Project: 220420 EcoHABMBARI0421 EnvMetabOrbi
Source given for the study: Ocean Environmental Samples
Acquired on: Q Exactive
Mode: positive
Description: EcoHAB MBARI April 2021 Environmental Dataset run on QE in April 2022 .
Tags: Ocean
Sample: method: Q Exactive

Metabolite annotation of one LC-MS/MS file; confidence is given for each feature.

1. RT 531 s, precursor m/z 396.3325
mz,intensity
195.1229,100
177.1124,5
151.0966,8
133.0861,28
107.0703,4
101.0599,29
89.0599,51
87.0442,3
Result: Likely formula C20H42O6 ([M+NH4]+, ion C20H46NO6+).
Peaks: 195.1229 C8H19O5+; 177.1124 C8H17O4+; 151.0966 C6H15O4+; 133.0861 C6H13O3+; 107.0703 C4H11O3+; 101.0599 C5H9O2+; 89.0599 C4H9O2+
Possible structures for C20H42O6 [M+NH4]+ (probability): 0.23 CCCCCCCCCCC(O)COCCOCCOCCOCCO; 0.06 OCCCCCCCCCCCCOCCOCCOCCOCCO; 0.71 something else

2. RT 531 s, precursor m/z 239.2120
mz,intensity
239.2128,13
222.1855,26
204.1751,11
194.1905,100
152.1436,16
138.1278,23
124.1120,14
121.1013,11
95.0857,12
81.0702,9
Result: The ion is C14H27N2O+.
Peaks: 239.2128 C14H27N2O+ (precursor); 222.1855 C14H24NO+ (loss of NH3); 204.1751 C14H22N+ (loss of H2O + NH3); 194.1905 C13H24N+ (loss of CH3NO); 152.1436 C10H18N+ (loss of C4H9NO); 138.1278 C9H16N+; 124.1120 C8H14N+; 121.1013 C9H13+; 95.0857 C7H11+; 81.0702 C6H9+

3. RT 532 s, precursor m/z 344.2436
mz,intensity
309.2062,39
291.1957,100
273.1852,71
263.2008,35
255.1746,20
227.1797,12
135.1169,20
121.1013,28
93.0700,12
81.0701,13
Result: Likely formula C18H30O5 ([M+NH4]+, ion C18H34NO5+).
Peaks: 309.2062 C18H29O4+ (loss of H2O + NH3); 291.1957 C18H27O3+ (loss of 2 H2O + NH3); 273.1852 C18H25O2+ (loss of H9NO3); 263.2008 C17H27O2+ (loss of CH7NO3); 255.1746 C18H23O+ (loss of H11NO4); 227.1797 C17H23+; 135.1169 C10H15+; 121.1013 C9H13+; 93.0700 C7H9+; 81.0701 C6H9+

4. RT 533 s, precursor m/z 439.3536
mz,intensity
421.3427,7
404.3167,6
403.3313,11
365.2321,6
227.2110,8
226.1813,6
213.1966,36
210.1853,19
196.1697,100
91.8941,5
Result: The ion is C25H47N2O4+.
Peaks: 421.3427 C25H45N2O3+ (loss of H2O); 404.3167 C25H42NO3+ (loss of H2O + NH3); 403.3313 C25H43N2O2+ (loss of 2 H2O); 226.1813 C13H24NO2+; 213.1966 C12H25N2O+; 210.1853 C13H24NO+; 196.1697 C12H22NO+

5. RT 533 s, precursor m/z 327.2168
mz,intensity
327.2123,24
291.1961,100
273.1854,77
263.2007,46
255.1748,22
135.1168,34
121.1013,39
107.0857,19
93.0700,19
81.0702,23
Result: Likely formula C18H30O5 ([M+H]+, ion C18H31O5+).
Peaks: 291.1961 C18H27O3+ (loss of 2 H2O); 273.1854 C18H25O2+ (loss of 3 H2O); 263.2007 C17H27O2+ (loss of CH2O2 + H2O); 255.1748 C18H23O+ (loss of H8O4); 135.1168 C10H15+; 121.1013 C9H13+; 107.0857 C8H11+; 93.0700 C7H9+; 81.0702 C6H9+

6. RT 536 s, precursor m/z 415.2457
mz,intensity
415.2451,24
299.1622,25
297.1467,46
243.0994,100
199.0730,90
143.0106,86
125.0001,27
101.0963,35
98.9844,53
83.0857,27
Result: [M+H]+ of C18H39O8P; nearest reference CCCCOCCOP(=O)(OCCOCCCC)OCCOCCC(C)O, or a close isomer.
Peaks: 415.2451 C18H40O8P+ (precursor); 299.1622 C12H28O6P+; 297.1467 C12H26O6P+; 243.0994 C8H20O6P+; 199.0730 C6H16O5P+; 143.0106 C2H8O5P+; 125.0001 C2H6O4P+; 101.0963 C6H13O+; 98.9844 H4O4P+; 83.0857 C6H11+

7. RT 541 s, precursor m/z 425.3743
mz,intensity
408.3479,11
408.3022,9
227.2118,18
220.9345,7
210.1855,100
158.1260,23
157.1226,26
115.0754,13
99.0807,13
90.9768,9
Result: Tentative composition C25H49N2O3+.
Peaks: 408.3479 C25H46NO3+ (loss of NH3); 227.2118 C13H27N2O+; 210.1855 C13H24NO+; 157.1226 C9H17O2+; 115.0754 C6H11O2+; 99.0807 C6H11O+

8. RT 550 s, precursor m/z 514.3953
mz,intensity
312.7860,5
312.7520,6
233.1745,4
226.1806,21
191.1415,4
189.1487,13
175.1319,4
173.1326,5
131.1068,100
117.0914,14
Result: The ion is C25H56NO9+.
Peaks: 233.1745 C12H25O4+; 226.1806 C13H24NO2+; 189.1487 C10H21O3+; 173.1326 C13H17+; 131.1068 C7H15O2+; 117.0914 C6H13O2+

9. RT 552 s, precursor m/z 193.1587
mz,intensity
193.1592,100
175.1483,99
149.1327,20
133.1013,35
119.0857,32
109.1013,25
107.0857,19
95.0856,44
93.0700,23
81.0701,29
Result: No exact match. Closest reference: 12-Hydroxy lauric acid, O=C(O)CCCCCCCCCCCO ([M+H-2H2O]+ 181.1587), shifted by +12.0000 (+C). Ion formula C13H21O+. The formula is firmer than the structure.
Peaks: 193.1592 C13H21O+ (precursor); 175.1483 C13H19+ (loss of H2O); 149.1327 C11H17+ (loss of C2H4O); 133.1013 C10H13+ (loss of C3H8O); 119.0857 C9H11+ (loss of C4H10O); 109.1013 C8H13+ (loss of C5H8O); 107.0857 C8H11+ (loss of C5H10O); 95.0856 C7H11+ (loss of C6H10O); 93.0700 C7H9+; 81.0701 C6H9+

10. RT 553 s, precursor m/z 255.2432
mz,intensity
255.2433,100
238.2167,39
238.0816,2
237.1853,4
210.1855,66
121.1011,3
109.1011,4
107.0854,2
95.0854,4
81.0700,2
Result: The ion is C15H31N2O+.
Peaks: 255.2433 C15H31N2O+ (precursor); 238.2167 C15H28NO+ (loss of NH3); 210.1855 C13H24NO+ (loss of C2H7N); 121.1011 C9H13+; 109.1011 C8H13+; 95.0854 C7H11+

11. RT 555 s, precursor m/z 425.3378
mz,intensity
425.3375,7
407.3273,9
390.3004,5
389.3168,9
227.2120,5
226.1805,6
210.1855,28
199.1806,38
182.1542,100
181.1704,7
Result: The ion is C24H45N2O4+.
Peaks: 425.3375 C24H45N2O4+ (precursor); 407.3273 C24H43N2O3+ (loss of H2O); 390.3004 C24H40NO3+ (loss of H2O + NH3); 389.3168 C24H41N2O2+ (loss of 2 H2O); 227.2120 C13H27N2O+; 226.1805 C13H24NO2+; 210.1855 C13H24NO+; 199.1806 C11H23N2O+; 182.1542 C11H20NO+; 181.1704 C11H21N2+

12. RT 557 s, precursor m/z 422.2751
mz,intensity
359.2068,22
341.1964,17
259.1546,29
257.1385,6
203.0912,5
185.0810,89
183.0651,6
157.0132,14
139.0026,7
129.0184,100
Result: Likely formula C20H36O8 ([M+NH4]+, ion C20H40NO8+).
Peaks: 359.2068 C18H31O7+ (loss of C2H9NO); 341.1964 C18H29O6+ (loss of C2H11NO2); 259.1546 C13H23O5+; 203.0912 C9H15O5+; 185.0810 C9H13O4+; 183.0651 C9H11O4+; 157.0132 C6H5O5+; 129.0184 C5H5O4+

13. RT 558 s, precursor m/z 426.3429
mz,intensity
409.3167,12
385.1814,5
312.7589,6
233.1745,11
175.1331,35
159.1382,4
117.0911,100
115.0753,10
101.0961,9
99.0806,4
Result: Likely formula C21H44O7 ([M+NH4]+, ion C21H48NO7+).
Peaks: 409.3167 C21H45O7+ (loss of NH3); 233.1745 C12H25O4+; 175.1331 C9H19O3+; 159.1382 C9H19O2+; 117.0911 C6H13O2+; 115.0753 C6H11O2+; 101.0961 C6H13O+
Possible structures for C21H44O7 [M+NH4]+ (probability): 0.14 CC(O)COC(C)COC(C)COC(C)COC(C)COC(C)COC(C)C (in silico); 0.06 CC(C)OC(C)COC(C)COC(C)COC(C)COC(C)COC(C)CO; 0.05 CCCOCC(C)OCC(C)OCC(C)OCC(C)OCC(C)OCC(C)O (in silico); 0.03 CCCOC(C)COC(C)COC(C)COC(C)COC(C)COC(C)CO (in silico); 0.72 something else

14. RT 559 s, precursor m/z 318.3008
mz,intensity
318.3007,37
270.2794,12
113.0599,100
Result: The ion is C18H40NO3+.
Peaks: 318.3007 C18H40NO3+ (precursor); 270.2794 C17H36NO+ (loss of CH4O2); 113.0599 C6H9O2+

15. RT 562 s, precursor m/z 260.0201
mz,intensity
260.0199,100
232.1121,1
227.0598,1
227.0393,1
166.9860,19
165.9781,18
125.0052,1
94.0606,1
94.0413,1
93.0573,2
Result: Likely formula C13H9NOS2 ([M+H]+, ion C13H10NOS2+).
Peaks: 260.0199 C13H10NOS2+ (precursor); 166.9860 C7H5NS2+•; 165.9781 C7H4NS2+ (loss of C6H6O)
Possible structures for C13H9NOS2 [M+H]+ (probability): 0.31 4-(1,3-benzothiazol-2-ylsulfanyl)phenol, Oc1ccc(Sc2nc3ccccc3s2)cc1; 0.05 2-(1,3-benzothiazol-2-ylsulfanyl)phenol, Oc1ccccc1Sc1nc2ccccc2s1; 0.64 something else

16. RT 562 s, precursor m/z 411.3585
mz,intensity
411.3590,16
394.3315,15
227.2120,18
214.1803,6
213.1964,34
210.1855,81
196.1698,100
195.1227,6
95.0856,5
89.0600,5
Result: The ion is C24H47N2O3+.
Peaks: 411.3590 C24H47N2O3+ (precursor); 394.3315 C24H44NO3+ (loss of NH3); 227.2120 C13H27N2O+; 214.1803 C12H24NO2+; 213.1964 C12H25N2O+; 210.1855 C13H24NO+; 196.1698 C12H22NO+; 95.0856 C7H11+

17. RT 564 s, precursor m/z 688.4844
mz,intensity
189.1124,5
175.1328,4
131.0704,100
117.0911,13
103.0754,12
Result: Likely formula C33H66O13 ([M+NH4]+, ion C33H70NO13+).
Peaks: 189.1124 C9H17O4+; 175.1328 C9H19O3+; 131.0704 C6H11O3+; 117.0911 C6H13O2+; 103.0754 C5H11O2+
Possible structures for C33H66O13 [M+NH4]+ (probability): 0.12 CC(O)COC(C)COC(C)COC(C)COC(C)COC(C)COC(C)COC(C)COC(C)COC(C)COC(C)C(=O)O (in silico); 0.06 CC(O)COC(C)COC(C)COC(C)COC(C)COC(C)COC(C)COC(C)COC(C)COC(C)COCCC(=O)O; 0.82 something else

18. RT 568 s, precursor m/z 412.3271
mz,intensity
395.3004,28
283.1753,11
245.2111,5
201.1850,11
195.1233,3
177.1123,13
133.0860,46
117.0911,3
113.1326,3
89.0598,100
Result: Likely formula C20H42O7 ([M+NH4]+, ion C20H46NO7+).
Peaks: 395.3004 C20H43O7+ (loss of NH3); 283.1753 C12H27O7+; 201.1850 C12H25O2+; 177.1123 C8H17O4+; 133.0860 C6H13O3+; 89.0598 C4H9O2+
Possible structures for C20H42O7 [M+NH4]+ (probability): 0.38 CCCCCCCCOCCOCCOCCOCCOCCOCCO; 0.04 CCCCC(CC)COCCOCCOCCOCCOCCOCCO; 0.58 something else

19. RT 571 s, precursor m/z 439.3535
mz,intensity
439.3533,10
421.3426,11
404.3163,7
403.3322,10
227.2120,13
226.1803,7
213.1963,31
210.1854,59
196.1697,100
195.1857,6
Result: The ion is C25H47N2O4+.
Peaks: 439.3533 C25H47N2O4+ (precursor); 421.3426 C25H45N2O3+ (loss of H2O); 404.3163 C25H42NO3+ (loss of H2O + NH3); 403.3322 C25H43N2O2+ (loss of 2 H2O); 227.2120 C13H27N2O+; 226.1803 C13H24NO2+; 213.1963 C12H25N2O+; 210.1854 C13H24NO+; 196.1697 C12H22NO+; 195.1857 C12H23N2+

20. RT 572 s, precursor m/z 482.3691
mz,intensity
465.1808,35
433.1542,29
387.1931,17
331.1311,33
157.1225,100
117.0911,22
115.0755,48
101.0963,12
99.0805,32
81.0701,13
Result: Likely formula C24H48O8 ([M+NH4]+, ion C24H52NO8+).
Peaks: 157.1225 C9H17O2+; 117.0911 C6H13O2+; 115.0755 C6H11O2+; 101.0963 C6H13O+; 99.0805 C6H11O+; 81.0701 C6H9+
Possible structures for C24H48O8 [M+NH4]+ (probability): 0.16 C=CCOCC(C)OCC(C)OCC(C)OCC(C)OCC(C)OCC(C)OCC(C)O (in silico); 0.05 1,5,9,13,17,21,25,29-octaoxacyclodotriacontane, C1COCCCOCCCOCCCOCCCOCCCOCCCOCCCOC1; 0.05 CCC(C)(C)C(=O)OCCCOCCCOCCCOCCCOCCCOCCCO; 0.74 something else

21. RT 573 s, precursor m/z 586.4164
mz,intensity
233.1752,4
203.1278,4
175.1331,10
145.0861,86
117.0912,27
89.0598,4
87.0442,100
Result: Likely formula C28H56O11 ([M+NH4]+, ion C28H60NO11+).
Peaks: 203.1278 C10H19O4+; 175.1331 C9H19O3+; 145.0861 C7H13O3+; 117.0912 C6H13O2+; 87.0442 C4H7O2+

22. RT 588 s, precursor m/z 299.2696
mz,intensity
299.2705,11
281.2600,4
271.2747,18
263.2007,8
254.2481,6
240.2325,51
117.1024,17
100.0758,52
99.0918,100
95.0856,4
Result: The ion is C17H35N2O2+.
Peaks: 299.2705 C17H35N2O2+ (precursor); 271.2747 C16H35N2O+ (loss of CO); 254.2481 C16H32NO+ (loss of CH3NO); 240.2325 C15H30NO+ (loss of C2H5NO); 117.1024 C5H13N2O+; 100.0758 C5H10NO+; 99.0918 C5H11N2+; 95.0856 C7H11+

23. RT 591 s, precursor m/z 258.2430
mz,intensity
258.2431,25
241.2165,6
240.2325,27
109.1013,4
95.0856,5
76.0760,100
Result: [M+H]+ of Lauric isopropanolamide (C15H31NO2); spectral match. CCCCCCCCCCCC(=O)NCC(C)O Chain, branch and double-bond positions are not determined.
Peaks: 258.2431 C15H32NO2+ (precursor); 241.2165 C15H29O2+ (loss of NH3); 240.2325 C15H30NO+ (loss of H2O); 109.1013 C8H13+; 95.0856 C7H11+; 76.0760 C3H10NO+

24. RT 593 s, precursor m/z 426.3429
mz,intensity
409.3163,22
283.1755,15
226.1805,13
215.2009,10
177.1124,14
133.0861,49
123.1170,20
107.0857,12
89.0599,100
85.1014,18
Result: Likely formula C21H44O7 ([M+NH4]+, ion C21H48NO7+).
Peaks: 409.3163 C21H45O7+ (loss of NH3); 283.1755 C12H27O7+; 226.1805 C13H24NO2+; 215.2009 C13H27O2+; 177.1124 C8H17O4+; 133.0861 C6H13O3+; 123.1170 C9H15+; 107.0857 C8H11+; 89.0599 C4H9O2+; 85.1014 C6H13+
Possible structures for C21H44O7 [M+NH4]+ (probability): 0.49 CCCCCCCCCOCCOCCOCCOCCOCCOCCO; 0.51 something else

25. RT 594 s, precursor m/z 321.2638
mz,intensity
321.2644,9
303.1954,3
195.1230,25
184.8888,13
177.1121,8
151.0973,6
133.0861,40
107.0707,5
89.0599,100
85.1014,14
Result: Likely formula C17H36O5 ([M+H]+, ion C17H37O5+).
Peaks: 321.2644 C17H37O5+ (precursor); 195.1230 C8H19O5+; 151.0973 C6H15O4+; 107.0707 C4H11O3+; 85.1014 C6H13+
Possible structures for C17H36O5 [M+H]+ (probability): 0.49 2-[2-[2-(2-nonoxyethoxy)ethoxy]ethoxy]ethanol, CCCCCCCCCOCCOCCOCCOCCO; 0.04 2-[2-[2-[2-(7-methyloctoxy)ethoxy]ethoxy]ethoxy]ethanol, CC(C)CCCCCCOCCOCCOCCOCCO; 0.04 2-[2-[2-[2-(2-methyloctoxy)ethoxy]ethoxy]ethoxy]ethanol, CCCCCCC(C)COCCOCCOCCOCCO; 0.04 2-[2-[2-[2-(3-methyloctoxy)ethoxy]ethoxy]ethoxy]ethanol, CCCCCC(C)CCOCCOCCOCCOCCO; 0.03 2-[2-[2-[2-(6-methyloctoxy)ethoxy]ethoxy]ethoxy]ethanol, CCC(C)CCCCCOCCOCCOCCOCCO; 0.36 something else

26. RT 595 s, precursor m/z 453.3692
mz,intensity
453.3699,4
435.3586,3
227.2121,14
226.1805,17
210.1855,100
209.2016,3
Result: Tentative composition C26H49N2O4+.
Peaks: 453.3699 C26H49N2O4+ (precursor); 227.2121 C13H27N2O+; 226.1805 C13H24NO2+; 210.1855 C13H24NO+

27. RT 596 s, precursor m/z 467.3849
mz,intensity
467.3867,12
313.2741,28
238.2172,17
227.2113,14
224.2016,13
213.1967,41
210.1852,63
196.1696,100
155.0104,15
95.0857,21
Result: Tentative composition C27H51N2O4+.
Peaks: 467.3867 C27H51N2O4+ (precursor); 313.2741 C19H37O3+; 238.2172 C15H28NO+; 227.2113 C13H27N2O+; 224.2016 C14H26NO+; 213.1967 C12H25N2O+; 210.1852 C13H24NO+; 196.1696 C12H22NO+; 95.0857 C7H11+

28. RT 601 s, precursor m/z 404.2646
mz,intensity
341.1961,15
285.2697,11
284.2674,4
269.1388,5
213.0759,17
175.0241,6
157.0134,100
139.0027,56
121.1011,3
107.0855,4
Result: Unknown.

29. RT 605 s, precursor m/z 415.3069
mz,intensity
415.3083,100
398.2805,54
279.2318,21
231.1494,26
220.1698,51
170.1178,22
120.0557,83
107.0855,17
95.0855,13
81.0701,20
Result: Likely formula C24H38N4O2 ([M+H]+, ion C24H39N4O2+).
Peaks: 415.3083 C24H39N4O2+ (precursor); 398.2805 C24H36N3O2+ (loss of NH3); 279.2318 C18H31O2+; 231.1494 C14H19N2O+; 220.1698 C14H22NO+; 170.1178 C9H16NO2+; 120.0557 C6H6N3+; 107.0855 C8H11+; 95.0855 C7H11+; 81.0701 C6H9+

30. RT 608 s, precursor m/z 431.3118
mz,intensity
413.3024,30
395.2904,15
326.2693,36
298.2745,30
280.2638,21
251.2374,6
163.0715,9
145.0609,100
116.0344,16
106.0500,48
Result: Likely formula C22H42N2O6 ([M+H]+, ion C22H43N2O6+).
Peaks: 413.3024 C22H41N2O5+ (loss of H2O); 395.2904 C22H39N2O4+ (loss of 2 H2O); 326.2693 C19H36NO3+; 298.2745 C18H36NO2+; 280.2638 C18H34NO+; 251.2374 C17H31O+; 163.0715 C5H11N2O4+; 145.0609 C5H9N2O3+; 116.0344 C4H6NO3+; 106.0500 C3H8NO3+
Possible structures for C22H42N2O6 [M+H]+ (probability): 0.30 N-3-hydroxy-13-methyl-hexadecanoyl glycyl-serine, CC(C)CCCCCCCCCCCC(O)CC(=O)NCC(=O)NC(CO)C(=O)O; 0.03 CCCCCCCCCCCCCCC(O)CC(=O)NCC(=O)NC(CO)C(=O)O (in silico); 0.03 CCCC(C)CCCCCCCCCC(O)CC(=O)NCC(=O)NC(CO)C(=O)O; 0.64 something else

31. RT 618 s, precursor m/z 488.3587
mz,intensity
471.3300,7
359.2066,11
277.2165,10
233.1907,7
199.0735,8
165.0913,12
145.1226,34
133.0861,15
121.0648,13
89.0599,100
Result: Likely formula C26H46O7 ([M+NH4]+, ion C26H50NO7+).
Peaks: 359.2066 C18H31O7+; 233.1907 C16H25O+; 165.0913 C10H13O2+; 145.1226 C8H17O2+; 121.0648 C8H9O+

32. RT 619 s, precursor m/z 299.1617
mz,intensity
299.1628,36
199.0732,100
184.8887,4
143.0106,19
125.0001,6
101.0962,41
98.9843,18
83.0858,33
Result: Formula C12H27O6P, ion [M+H]+. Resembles Bis(2-butoxyethyl) hydrogen phosphate (CCCCOCCOP(=O)(O)OCCOCCCC) but not peak for peak; possibly an isomer.
Peaks: 299.1628 C12H28O6P+ (precursor); 199.0732 C6H16O5P+; 143.0106 C2H8O5P+; 101.0962 C6H13O+; 98.9843 H4O4P+; 83.0858 C6H11+

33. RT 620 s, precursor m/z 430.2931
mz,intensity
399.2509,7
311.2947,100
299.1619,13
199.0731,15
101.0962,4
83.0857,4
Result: No confident match or formula.

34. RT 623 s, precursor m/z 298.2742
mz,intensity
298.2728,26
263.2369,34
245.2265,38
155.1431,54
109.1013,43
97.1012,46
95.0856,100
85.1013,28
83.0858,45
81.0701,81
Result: The ion is C18H36NO2+.
Peaks: 298.2728 C18H36NO2+ (precursor); 263.2369 C18H31O+ (loss of H2O + NH3); 245.2265 C18H29+ (loss of 2 H2O + NH3); 155.1431 C10H19O+; 109.1013 C8H13+; 97.1012 C7H13+; 95.0856 C7H11+; 85.1013 C6H13+; 83.0858 C6H11+; 81.0701 C6H9+

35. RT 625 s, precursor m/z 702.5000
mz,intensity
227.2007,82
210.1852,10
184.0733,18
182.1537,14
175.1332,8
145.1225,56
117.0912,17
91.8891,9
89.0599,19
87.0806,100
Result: Likely formula C34H68O13 ([M+NH4]+, ion C34H72NO13+).
Peaks: 227.2007 C14H27O2+; 210.1852 C13H24NO+; 184.0733 C9H12O4+•; 182.1537 C11H20NO+; 175.1332 C9H19O3+; 145.1225 C8H17O2+; 117.0912 C6H13O2+; 89.0599 C4H9O2+; 87.0806 C5H11O+
Possible structures for C34H68O13 [M+NH4]+ (probability): 0.41 CCCCCCCCCCCC(=O)OCCOCCOCCOCCOCCOCCOCCOCCOCCOCCOCCO; 0.59 something else

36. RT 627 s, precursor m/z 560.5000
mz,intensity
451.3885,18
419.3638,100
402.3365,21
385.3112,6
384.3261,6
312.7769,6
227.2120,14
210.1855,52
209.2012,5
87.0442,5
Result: Unknown.

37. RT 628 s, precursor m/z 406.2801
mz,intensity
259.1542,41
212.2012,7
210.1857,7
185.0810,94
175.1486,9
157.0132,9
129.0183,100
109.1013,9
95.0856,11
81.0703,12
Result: Likely formula C20H36O7 ([M+NH4]+, ion C20H40NO7+). Class: Carboxylic acids and derivatives.
Peaks: 259.1542 C13H23O5+; 212.2012 C13H26NO+; 210.1857 C13H24NO+; 185.0810 C9H13O4+; 175.1486 C13H19+; 157.0132 C6H5O5+; 129.0183 C5H5O4+; 109.1013 C8H13+; 95.0856 C7H11+; 81.0703 C6H9+
Possible structures for C20H36O7 [M+NH4]+ (probability): 0.28 CCCCCCOC(=O)C(O)(CC(=O)OCCCC)CC(=O)OCCCC; 0.15 CCCCCCOC(=O)CC(O)(CC(=O)OCCCC)C(=O)OCCCC (in silico); 0.04 tributyl 2-ethoxypropane-1,2,3-tricarboxylate, CCCCOC(=O)CC(CC(=O)OCCCC)(OCC)C(=O)OCCCC; 0.53 something else

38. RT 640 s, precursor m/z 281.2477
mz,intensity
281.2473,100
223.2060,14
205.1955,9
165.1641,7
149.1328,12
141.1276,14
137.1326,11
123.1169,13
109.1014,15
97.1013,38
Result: The ion is C18H33O2+.
Peaks: 281.2473 C18H33O2+ (precursor); 223.2060 C15H27O+ (loss of C3H6O); 205.1955 C15H25+ (loss of C3H8O2); 165.1641 C12H21+; 149.1328 C11H17+; 141.1276 C9H17O+; 137.1326 C10H17+; 123.1169 C9H15+; 109.1014 C8H13+; 97.1013 C7H13+
